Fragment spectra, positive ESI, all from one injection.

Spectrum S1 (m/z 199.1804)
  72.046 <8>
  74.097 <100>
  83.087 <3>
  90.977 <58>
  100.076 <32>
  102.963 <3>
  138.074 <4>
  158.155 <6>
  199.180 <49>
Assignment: C11H23N2O+; most likely C11H22N2O as [M+H]+. No structure assigned. Class: Organic carbonic acids and derivatives. Estimated probability 0.98. RT 681 s.
Peaks: m/z 72.046 C3H6NO+ | m/z 74.097 C4H12N+ | m/z 100.076 C5H10NO+ | m/z 158.155 C9H20NO+ | m/z 199.180 C11H23N2O+ (precursor)
Ranked candidates for C11H22N2O [M+H]+: 29% 3-cyclohexyl-1,1-diethylurea, CCN(CC)C(=O)NC1CCCCC1 | 71% something else

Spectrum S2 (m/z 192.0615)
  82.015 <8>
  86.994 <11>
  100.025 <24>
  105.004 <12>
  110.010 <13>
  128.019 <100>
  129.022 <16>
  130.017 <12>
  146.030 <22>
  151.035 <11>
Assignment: No annotation. RT 666 s.

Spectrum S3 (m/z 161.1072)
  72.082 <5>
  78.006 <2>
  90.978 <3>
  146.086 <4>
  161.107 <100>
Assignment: Ion formula C10H13N2+; adduct and structure open. Estimated probability 0.94. RT 688 s.
Peaks: m/z 72.082 C4H10N+ | m/z 161.107 C10H13N2+ (precursor)

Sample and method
Source given for the study: Law enforcement seizures, Powder
Material: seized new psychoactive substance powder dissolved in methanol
Extract: methanol
Data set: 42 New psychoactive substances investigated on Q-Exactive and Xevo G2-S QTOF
